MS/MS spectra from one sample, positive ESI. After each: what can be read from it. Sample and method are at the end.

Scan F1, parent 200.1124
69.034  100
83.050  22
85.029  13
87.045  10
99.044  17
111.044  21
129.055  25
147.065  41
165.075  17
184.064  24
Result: Formula C6H14O6, ion [M+NH4]+. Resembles Mannitol (OCC(O)C(O)C(O)C(O)CO) but not peak for peak; possibly an isomer. Stereochemistry is not determined. Elutes at 118 s.
Annotated peaks: m/z 165.075 C6H13O5+ (H2O + NH3 lost) | m/z 147.065 C6H11O4+ (2 H2O + NH3 lost) | m/z 129.055 C6H9O3+ (H9NO3 lost) | m/z 111.044 C6H7O2+ (H11NO4 lost) | m/z 99.044 C5H7O2+ (CH11NO4 lost) | m/z 87.045 C4H7O2+ (C2H11NO4 lost) | m/z 85.029 C4H5O2+ (C2H13NO4 lost) | m/z 83.050 C5H7O+ (CH11NO5 lost) | m/z 69.034 C4H5O+ (C2H13NO5 lost)

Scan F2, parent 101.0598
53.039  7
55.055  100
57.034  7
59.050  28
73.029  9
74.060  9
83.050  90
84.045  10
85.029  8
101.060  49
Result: C5H9O2+; most likely C5H8O2 as [M+H]+. No structure assigned. Elutes at 128 s.
Chance of each structure for C5H8O2 [M+H]+: Acetylacetone, CC(=O)CC(C)=O: 35% | 4-Oxopentanal, CC(=O)CCC=O: 10% | Glutaraldehyde, O=CCCCC=O: 9% | other: 46%
Annotated peaks: m/z 101.060 precursor | m/z 85.029 C4H5O2+ (CH4 lost) | m/z 83.050 C5H7O+ (H2O lost) | m/z 73.029 C3H5O2+ (C2H4 lost) | m/z 59.050 C3H7O+ (C2H2O lost) | m/z 57.034 C3H5O+ (C2H4O lost) | m/z 55.055 C4H7+ (CH2O2 lost) | m/z 53.039 C4H5+ (CH4O2 lost)

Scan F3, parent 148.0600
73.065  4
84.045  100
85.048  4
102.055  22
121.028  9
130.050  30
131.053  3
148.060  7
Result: [M+H]+ of glutamic acid (C5H9NO4); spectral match. NC(CCC(=O)O)C(=O)O. Elutes at 123 s.
Annotated peaks: m/z 148.060 precursor | m/z 130.050 C5H8NO3+ (H2O lost) | m/z 102.055 C4H8NO2+ (CH2O2 lost) | m/z 84.045 C4H6NO+ (CH2O2 + H2O lost)

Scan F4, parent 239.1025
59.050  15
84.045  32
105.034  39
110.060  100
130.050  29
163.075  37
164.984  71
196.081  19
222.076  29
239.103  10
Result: C11H15N2O4+; most likely C11H14N2O4 as [M+H]+. No structure assigned. Likely class: Carboxylic acids and derivatives. Elutes at 119 s.
Chance of each structure for C11H14N2O4 [M+H]+: 2-amino-5-(2-hydroxyanilino)-5-oxopentanoic acid, NC(CCC(=O)Nc1ccccc1O)C(=O)O: 7% | gamma-Glutaminyl-4-hydroxybenzene, NC(CCC(=O)Nc1ccc(O)cc1)C(=O)O: 6% | other: 87%
Annotated peaks: m/z 239.103 precursor | m/z 222.076 C11H12NO4+ (NH3 lost) | m/z 163.075 C10H11O2+ (CH4N2O2 lost) | m/z 130.050 C5H8NO3+ (C6H7NO lost) | m/z 110.060 C6H8NO+ (C5H7NO3 lost) | m/z 105.034 C7H5O+ (C4H10N2O3 lost) | m/z 84.045 C4H6NO+ (C7H9NO3 lost) | m/z 59.050 C3H7O+ (C8H8N2O3 lost)

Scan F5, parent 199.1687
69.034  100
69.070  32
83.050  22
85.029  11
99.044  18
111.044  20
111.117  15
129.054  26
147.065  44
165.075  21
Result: Composition C12H23O2+; not identified further. Elutes at 126 s.
Annotated peaks: m/z 111.117 C8H15+ (C4H8O2 lost) | m/z 99.044 C5H7O2+ (C7H16 lost) | m/z 85.029 C4H5O2+ (C8H18 lost) | m/z 83.050 C5H7O+ (C7H16O lost) | m/z 69.070 C5H9+ (C7H14O2 lost) | m/z 69.034 C4H5O+ (C8H18O lost)

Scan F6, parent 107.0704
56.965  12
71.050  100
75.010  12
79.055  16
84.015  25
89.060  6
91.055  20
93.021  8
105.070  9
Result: C4H11O3+; most likely C4H10O3 as [M+H]+. No structure assigned. Likely class: Organooxygen compounds. Elutes at 113 s.
Chance of each structure for C4H10O3 [M+H]+: Diethylene glycol, OCCOCCO: 40% | 1,2,4-Butanetriol, OCCC(O)CO: 12% | 1-Deoxy-threitol, CC(O)C(O)CO: 8% | 3-methoxypropane-1,2-diol, COCC(O)CO: 3% | other: 37%
Annotated peaks: m/z 89.060 C4H9O2+ (H2O lost) | m/z 71.050 C4H7O+ (2 H2O lost)

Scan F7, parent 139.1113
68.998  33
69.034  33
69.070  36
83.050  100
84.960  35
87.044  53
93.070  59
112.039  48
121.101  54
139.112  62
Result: Composition C9H15O+; not identified further. Elutes at 122 s.
Annotated peaks: m/z 139.112 precursor | m/z 121.101 C9H13+ (H2O lost) | m/z 93.070 C7H9+ (C2H6O lost) | m/z 83.050 C5H7O+ (C4H8 lost) | m/z 69.070 C5H9+ (C4H6O lost) | m/z 69.034 C4H5O+ (C5H10 lost)

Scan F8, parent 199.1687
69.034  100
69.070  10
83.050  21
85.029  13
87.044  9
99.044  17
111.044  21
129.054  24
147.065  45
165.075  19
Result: Composition C12H23O2+; not identified further. Elutes at 114 s.
Annotated peaks: m/z 99.044 C5H7O2+ (C7H16 lost) | m/z 87.044 C4H7O2+ (C8H16 lost) | m/z 85.029 C4H5O2+ (C8H18 lost) | m/z 83.050 C5H7O+ (C7H16O lost) | m/z 69.070 C5H9+ (C7H14O2 lost) | m/z 69.034 C4H5O+ (C8H18O lost)

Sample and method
The study covers: Bacteria, Fungi
Instrument: Q Exactive Plus
Preparation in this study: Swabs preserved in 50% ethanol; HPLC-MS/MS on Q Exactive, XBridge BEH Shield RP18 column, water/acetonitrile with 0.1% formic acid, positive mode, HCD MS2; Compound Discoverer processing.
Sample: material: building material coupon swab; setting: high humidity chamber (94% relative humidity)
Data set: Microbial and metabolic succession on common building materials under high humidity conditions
Keywords: metabolomics, built environment
